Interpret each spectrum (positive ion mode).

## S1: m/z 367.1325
MAIN PEAKS (over 15%): m/z 239.0841 [C11H15N2O2S+],238.0888 [C12H16NO2S+],222.0577 [C11H12NO2S+],206.1171 [C12H16NO2+],194.0630 [C10H12NOS+],168.0474 [C8H10NOS+],162.0216 [C5H8NO3S+],152.0526 [C8H10NS+],136.0753 [C8H10NO+],69.0342 [C4H5O+]
OTHER PEAKS (up to 15%): m/z 236.0732 [C12H14NO2S+],204.1014 [C12H14NO2+],150.0369 [C8H8NS+],130.0498 [C5H8NO3+]
Interpretation: C17H23N2O5S+; most likely C17H22N2O5S as [M+H]+. No structure assigned. Class: Carboxylic acids and derivatives. Eluted at 30.9 min.

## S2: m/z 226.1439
MAIN PEAKS (over 15%): m/z 226.1431 [C12H20NO3+ (precursor)],208.1321 [C12H18NO2+ (H2O lost)]
OTHER PEAKS (up to 15%): m/z 185.1275,138.0912 [C8H12NO+ (C4H8O2 lost)],128.8642,110.0606 [C6H8NO+],91.8836,80.0502 [C5H6N+],71.0500 [C4H7O+],69.0528
Interpretation: C12H20NO3+; most likely C12H19NO3 as [M+H]+. No structure assigned. Eluted at 30.9 min.

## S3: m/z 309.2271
MAIN PEAKS (over 15%): m/z 117.0908 [C6H13O2+],59.0500 [C3H7O+]
OTHER PEAKS (up to 15%): m/z 227.8804,201.1553,108.9880,57.0344 [C3H5O+]
Interpretation: C15H33O6+; most likely C15H32O6 as [M+H]+. No structure assigned. Eluted at 30.9 min.
Chance of each structure for C15H32O6 [M+H]+: PPG (5), CC(O)COC(C)COC(C)COC(C)COC(C)CO (0.28); CC(O)COCC(C)OC(C)COCC(C)OC(C)CO (0.08); CC(O)COC(C)COCC(C)OCC(C)OCC(C)O (0.04); OCCCOCCCOCCCOCCCOCCCO (0.03); none of these (0.57)

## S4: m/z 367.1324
MAIN PEAKS (over 15%): m/z 239.0845 [C11H15N2O2S+],238.0891 [C12H16NO2S+],222.0577 [C11H12NO2S+],206.1173 [C12H16NO2+],194.0629 [C10H12NOS+],168.0473 [C8H10NOS+],162.0215 [C5H8NO3S+],152.0524 [C8H10NS+],150.0368 [C8H8NS+],69.0342 [C4H5O+]
OTHER PEAKS (up to 15%): m/z 236.0736 [C12H14NO2S+],221.0737 [C11H13N2OS+],204.1014 [C12H14NO2+],136.0755 [C8H10NO+]
Interpretation: C17H23N2O5S+; most likely C17H22N2O5S as [M+H]+. No structure assigned. Class: Carboxylic acids and derivatives. Eluted at 30.9 min.

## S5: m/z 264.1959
MAIN PEAKS (over 15%): m/z 264.1952 [C16H26NO2+ (precursor)],246.1855 [C16H24NO+ (H2O lost)]
OTHER PEAKS (up to 15%): m/z 189.1153,148.0754 [C9H10NO+],134.0597 [C8H8NO+],75.1051
Interpretation: C16H26NO2+; most likely C16H25NO2 as [M+H]+. No structure assigned. Eluted at 30.9 min.

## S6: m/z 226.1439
MAIN PEAKS (over 15%): m/z 226.1430 [C12H20NO3+ (precursor)],208.1329 [C12H18NO2+ (H2O lost)],138.0914 [C8H12NO+ (C4H8O2 lost)]
OTHER PEAKS (up to 15%): m/z 182.1177 [C10H16NO2+ (C2H4O lost)],136.1122 [C9H14N+ (C3H6O3 lost)],121.0044,91.8766,91.0204,80.0504 [C5H6N+],66.0876
Interpretation: Best ion formula, uncertain: C12H20NO3+. Eluted at 30.9 min.
Chance of each structure for C12H19NO3 [M+H]+: CC(C)Cc1c(C(=O)O)ccn1CCCO (0.10); OC1CCN=C2CCCC21CC1OCCO1 (0.05); CC12CCC(C(=O)N(CCO)C1=O)C2(C)C (0.05); CN1C2CCC1CC(O)(C1(C(=O)O)CC1)C2 (0.05); none of these (0.75)

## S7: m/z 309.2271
MAIN PEAKS (over 15%): m/z 59.0500 [C3H7O+]
OTHER PEAKS (up to 15%): m/z 287.0399,177.0908,117.0915 [C6H13O2+],57.0343 [C3H5O+]
Interpretation: C15H33O6+; most likely C15H32O6 as [M+H]+. No structure assigned. Class: Organooxygen compounds. Eluted at 30.9 min.
Chance of each structure for C15H32O6 [M+H]+: PPG (5), CC(O)COC(C)COC(C)COC(C)COC(C)CO (0.28); CC(O)COCC(C)OC(C)COCC(C)OC(C)CO (0.08); CC(O)COC(C)COCC(C)OCC(C)OCC(C)O (0.04); OCCCOCCCOCCCOCCCOCCCO (0.03); none of these (0.57)

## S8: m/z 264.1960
MAIN PEAKS (over 15%): m/z 264.1951 [C16H26NO2+ (precursor)],246.1847 [C16H24NO+ (H2O lost)]
OTHER PEAKS (up to 15%): m/z 221.1728,189.1142,161.9382,148.0754 [C9H10NO+],134.0600 [C8H8NO+],107.1329,90.0640
Interpretation: C16H26NO2+; most likely C16H25NO2 as [M+H]+. No structure assigned. Eluted at 30.9 min.

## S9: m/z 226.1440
MAIN PEAKS (over 15%): m/z 226.1433 [C12H20NO3+ (precursor)],208.1324 [C12H18NO2+ (H2O lost)]
OTHER PEAKS (up to 15%): m/z 185.1279,171.1099,138.0908 [C8H12NO+ (C4H8O2 lost)],136.1118 [C9H14N+ (C3H6O3 lost)],124.0391 [C6H6NO2+]
Interpretation: C12H20NO3+; most likely C12H19NO3 as [M+H]+. No structure assigned. Eluted at 30.9 min.

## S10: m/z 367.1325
MAIN PEAKS (over 15%): m/z 239.0842 [C11H15N2O2S+],238.0887 [C12H16NO2S+],222.0577 [C11H12NO2S+],206.1175 [C12H16NO2+],194.0629 [C10H12NOS+],168.0474 [C8H10NOS+],162.0217 [C5H8NO3S+],152.0526 [C8H10NS+],150.0369 [C8H8NS+],69.0342 [C4H5O+]
OTHER PEAKS (up to 15%): m/z 236.0739 [C12H14NO2S+],221.0733 [C11H13N2OS+],204.1011 [C12H14NO2+],130.0499 [C5H8NO3+]
Interpretation: C17H23N2O5S+; most likely C17H22N2O5S as [M+H]+. No structure assigned. Eluted at 30.9 min.

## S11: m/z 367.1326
MAIN PEAKS (over 15%): m/z 239.0840 [C11H15N2O2S+],238.0890 [C12H16NO2S+],236.0728 [C12H14NO2S+],222.0577 [C11H12NO2S+],206.1169 [C12H16NO2+],194.0630 [C10H12NOS+],168.0474 [C8H10NOS+],162.0215 [C5H8NO3S+],152.0525 [C8H10NS+],69.0342 [C4H5O+]
OTHER PEAKS (up to 15%): m/z 221.0738 [C11H13N2OS+],204.1018 [C12H14NO2+],150.0370 [C8H8NS+],130.0497 [C5H8NO3+]
Interpretation: C17H23N2O5S+; most likely C17H22N2O5S as [M+H]+. No structure assigned. Class: Carboxylic acids and derivatives. Eluted at 31.0 min.

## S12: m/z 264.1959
MAIN PEAKS (over 15%): m/z 264.1951 [C16H26NO2+ (precursor)],246.1844 [C16H24NO+ (H2O lost)]
OTHER PEAKS (up to 15%): m/z 189.1156,148.0752 [C9H10NO+],134.0596 [C8H8NO+],85.9806
Interpretation: C16H26NO2+; most likely C16H25NO2 as [M+H]+. No structure assigned. Eluted at 31.0 min.

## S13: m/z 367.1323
MAIN PEAKS (over 15%): m/z 239.0845 [C11H15N2O2S+],238.0889 [C12H16NO2S+],222.0577 [C11H12NO2S+],206.1172 [C12H16NO2+],194.0628 [C10H12NOS+],168.0474 [C8H10NOS+],162.0214 [C5H8NO3S+],152.0527 [C8H10NS+],150.0371 [C8H8NS+],136.0754 [C8H10NO+],69.0343 [C4H5O+]
OTHER PEAKS (up to 15%): m/z 236.0735 [C12H14NO2S+],204.1015 [C12H14NO2+],130.0497 [C5H8NO3+]
Interpretation: C17H23N2O5S+; most likely C17H22N2O5S as [M+H]+. No structure assigned. Class: Carboxylic acids and derivatives. Eluted at 31.0 min.

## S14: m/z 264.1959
MAIN PEAKS (over 15%): m/z 264.1950 [C16H26NO2+ (precursor)],246.1851 [C16H24NO+ (H2O lost)]
OTHER PEAKS (up to 15%): m/z 214.9957,189.1151,169.0374,148.0755 [C9H10NO+],134.0597 [C8H8NO+],91.8780
Interpretation: C16H26NO2+; most likely C16H25NO2 as [M+H]+. No structure assigned. Eluted at 31.0 min.

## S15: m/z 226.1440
MAIN PEAKS (over 15%): m/z 226.1430 [C12H20NO3+ (precursor)],208.1329 [C12H18NO2+ (H2O lost)],136.1117 [C9H14N+ (C3H6O3 lost)]
OTHER PEAKS (up to 15%): m/z 185.1289,182.1171 [C10H16NO2+ (C2H4O lost)],180.1014 [C10H14NO2+ (C2H6O lost)],138.0912 [C8H12NO+ (C4H8O2 lost)],124.0389 [C6H6NO2+],80.0501 [C5H6N+],71.0498 [C4H7O+],56.9482
Interpretation: C12H20NO3+; most likely C12H19NO3 as [M+H]+. No structure assigned. Eluted at 31.0 min.

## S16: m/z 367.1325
MAIN PEAKS (over 15%): m/z 239.0838 [C11H15N2O2S+],238.0885 [C12H16NO2S+],222.0576 [C11H12NO2S+],204.1019 [C12H14NO2+],194.0625 [C10H12NOS+],168.0473 [C8H10NOS+],162.0213 [C5H8NO3S+],152.0528 [C8H10NS+],69.0343 [C4H5O+]
OTHER PEAKS (up to 15%): m/z 236.0735 [C12H14NO2S+],221.0722,206.1170 [C12H16NO2+],150.0374 [C8H8NS+],136.0754 [C8H10NO+]
Interpretation: C17H23N2O5S+; most likely C17H22N2O5S as [M+H]+. No structure assigned. Class: Carboxylic acids and derivatives. Eluted at 31.0 min.

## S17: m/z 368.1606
MAIN PEAKS (over 15%): m/z 308.1384 [C18H18N3O2+ (C2H4O2 lost)],307.1308,292.1079 [C17H14N3O2+ (C3H8O2 lost)],291.1119 [C18H15N2O2+ (C2H7NO2 lost)],276.1124 [C17H14N3O+ (C3H8O3 lost)],259.0860 [C17H11N2O+],233.1067 [C16H13N2+],130.0650 [C9H8N+]
OTHER PEAKS (up to 15%): m/z 368.1609 [C20H22N3O4+ (precursor)],320.1386 [C19H18N3O2+ (CH4O2 lost)],263.1174 [C17H15N2O+],190.0861 [C11H12NO2+],172.0753 [C11H10NO+],112.0395 [C5H6NO2+]
Interpretation: C20H22N3O4+; most likely C20H21N3O4 as [M+H]+. No structure assigned. Eluted at 31.0 min.

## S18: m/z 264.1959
MAIN PEAKS (over 15%): m/z 264.1949 [C16H26NO2+ (precursor)],246.1841 [C16H24NO+ (H2O lost)]
OTHER PEAKS (up to 15%): m/z 189.1139,148.0756 [C9H10NO+],134.0597 [C8H8NO+]
Interpretation: C16H26NO2+; most likely C16H25NO2 as [M+H]+. No structure assigned. Eluted at 31.0 min.

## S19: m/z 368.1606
MAIN PEAKS (over 15%): m/z 308.1383 [C18H18N3O2+ (C2H4O2 lost)],307.1307,292.1070 [C17H14N3O2+ (C3H8O2 lost)],291.1116 [C18H15N2O2+ (C2H7NO2 lost)],276.1126 [C17H14N3O+ (C3H8O3 lost)],259.0864 [C17H11N2O+],233.1066 [C16H13N2+]
OTHER PEAKS (up to 15%): m/z 368.1580 [C20H22N3O4+ (precursor)],264.1247,263.1181 [C17H15N2O+],248.0937,190.0852 [C11H12NO2+],130.0653 [C9H8N+],112.0394 [C5H6NO2+]
Interpretation: C20H22N3O4+; most likely C20H21N3O4 as [M+H]+. No structure assigned. Eluted at 31.0 min.

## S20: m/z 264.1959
MAIN PEAKS (over 15%): m/z 264.1950 [C16H26NO2+ (precursor)],246.1847 [C16H24NO+ (H2O lost)]
OTHER PEAKS (up to 15%): m/z 148.0751 [C9H10NO+],134.0600 [C8H8NO+]
Interpretation: C16H26NO2+; most likely C16H25NO2 as [M+H]+. No structure assigned. Eluted at 31.0 min.

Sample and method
Source: Streptomyces coelicolor
Mass spectrometer: Diones UltiMate 3000
Preparation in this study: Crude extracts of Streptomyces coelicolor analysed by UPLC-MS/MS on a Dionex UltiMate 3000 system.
Project: Streptomyces data August 2019
Repository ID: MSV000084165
